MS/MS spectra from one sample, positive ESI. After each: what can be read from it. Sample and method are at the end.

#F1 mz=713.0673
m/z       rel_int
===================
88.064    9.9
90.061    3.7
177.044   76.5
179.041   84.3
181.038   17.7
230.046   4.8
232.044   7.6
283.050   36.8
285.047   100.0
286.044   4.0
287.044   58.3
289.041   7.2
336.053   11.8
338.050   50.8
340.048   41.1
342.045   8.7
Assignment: Unknown. Retention time: 80 s.

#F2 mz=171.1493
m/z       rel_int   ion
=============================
76.960    4.6
83.086    8.6       C6H11+ loss of C3H8N2O
89.071    66.2      C3H9N2O+ loss of C6H10
100.112   22.1      C6H14N+ loss of C3H5NO
171.149   100.0     C9H19N2O+ (precursor)
Assignment: Ion C9H19N2O+, likely [M+H]+ of C9H18N2O; structure open. (p = 0.98). Retention time: 68 s.
Possible structures for C9H18N2O [M+H]+ (probability): 1-Cyclohexyl-3-ethylurea, CCNC(=O)NC1CCCCC1, p=0.17; 2-amino-N-cyclohexylpropanamide, CC(N)C(=O)NC1CCCCC1, p=0.07; not listed, p=0.76

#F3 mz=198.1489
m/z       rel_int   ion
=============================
87.012    4.3
98.097    23.8      C6H12N+ loss of C5H8O2
100.076   10.2      C5H10NO+ loss of C6H10O
101.060   20.9      C5H9O2+ loss of C6H11N
121.101   41.4      C9H13+ loss of C2H7NO2
122.096   10.4      C8H12N+ loss of C3H8O2
123.080   100.0     C8H11O+ loss of C3H9NO
124.084   6.8
141.091   34.9      C8H13O2+ loss of C3H7N
181.061   5.5
181.098   5.8
181.122   21.1      C11H17O2+ loss of NH3
198.149   67.8      C11H20NO2+ (precursor)
Assignment: Composition C11H20NO2+; not identified further. (p = 1.00). Retention time: 79 s.

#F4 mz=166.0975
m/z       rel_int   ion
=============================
84.045    18.2      C4H6NO+ loss of C4H6N2
120.081   61.4
121.084   8.0
124.087   100.0     C6H10N3+ loss of C2H2O
125.071   10.1      C6H9N2O+ loss of C2H3N
125.091   7.6
126.055   6.7
166.098   25.2      C8H12N3O+ (precursor)
Assignment: Ion C8H12N3O+, likely [M+H]+ of C8H11N3O; structure open. Class: Organonitrogen compounds. (p = 0.99). Retention time: 63 s.
Possible structures for C8H11N3O [M+H]+ (probability): N-(2,5-dimethylpyrimidin-4-yl)acetamide, CC(=O)Nc1nc(C)ncc1C (in silico), p=0.08; N-(4,6-dimethylpyrimidin-2-yl)acetamide, CC(=O)Nc1nc(C)cc(C)n1, p=0.03; not listed, p=0.89

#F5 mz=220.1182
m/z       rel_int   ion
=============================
85.065    4.7
90.055    100.0     C3H8NO2+ loss of C6H10O3
91.058    5.4
98.024    4.9       C4H4NO2+ loss of C5H14O3
103.075   4.3       C5H11O2+ (piece *C(O)C(C)(C)CO)
116.034   16.7      C4H6NO3+ (piece *C(=O)NCCC(=O)O)
124.076   12.2      C7H10NO+ loss of C2H8O4
126.055   4.6
142.087   4.0
184.097   25.9      C9H14NO3+ loss of 2 H2O
202.108   29.4      C9H16NO4+ loss of H2O
203.112   3.1
220.118   32.3      C9H18NO5+ (precursor)
Assignment: [M+H]+ of pantothenic acid (C9H17NO5); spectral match. CC(C)(CO)C(O)C(=O)NCCC(=O)O. Compound class: Organic oxygen compounds / Organooxygen compounds. Retention time: 78 s.

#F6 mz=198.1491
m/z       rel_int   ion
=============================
98.096    33.3      C6H12N+ loss of C5H8O2
100.076   23.6      C5H10NO+ loss of C6H10O
101.060   28.3      C5H9O2+ loss of C6H11N
121.101   35.5      C9H13+ loss of C2H7NO2
122.096   10.9      C8H12N+ loss of C3H8O2
123.081   100.0     C8H11O+ loss of C3H9NO
124.084   11.0
125.071   8.2
141.091   29.9      C8H13O2+ loss of C3H7N
153.102   12.2
158.155   5.7
181.098   12.3
181.123   7.9       C11H17O2+ loss of NH3
198.149   75.0      C11H20NO2+ (precursor)
Assignment: Composition C11H20NO2+; not identified further. (p = 0.98). Retention time: 60 s.

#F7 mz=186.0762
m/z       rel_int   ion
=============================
84.045    54.6      C4H6NO+ loss of C4H6O3
85.048    3.2
96.044    3.3
98.060    4.1       C5H8NO+ loss of C3H4O3
124.039   4.6       C6H6NO2+ loss of C2H6O2
126.055   100.0     C6H8NO2+ loss of C2H4O2
127.058   9.8
138.055   12.2      C7H8NO2+ loss of CH4O2
144.066   12.8      C6H10NO3+ loss of C2H2O
168.066   5.4       C8H10NO3+ loss of H2O
186.076   14.8      C8H12NO4+ (precursor)
Assignment: Composition C8H12NO4+; not identified further. (p = 1.00). Retention time: 61 s.

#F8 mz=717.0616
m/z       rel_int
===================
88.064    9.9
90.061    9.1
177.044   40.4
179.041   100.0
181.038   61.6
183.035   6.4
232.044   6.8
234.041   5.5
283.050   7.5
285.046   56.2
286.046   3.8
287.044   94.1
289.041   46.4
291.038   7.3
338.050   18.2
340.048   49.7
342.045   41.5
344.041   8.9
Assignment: Unknown. Retention time: 81 s.

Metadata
Organism or sample type: Homo sapiens
MS platform: Q Exactive
Preparation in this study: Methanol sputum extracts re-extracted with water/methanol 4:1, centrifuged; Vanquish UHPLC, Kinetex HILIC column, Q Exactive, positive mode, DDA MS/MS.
Material: sputum
Extract: methanol, then water/methanol 4:1
Method: HILIC positive DDA Q Exactive
Treatment: tobramycin
Aspergillus reads: absent
Clinical group: cystic fibrosis
Data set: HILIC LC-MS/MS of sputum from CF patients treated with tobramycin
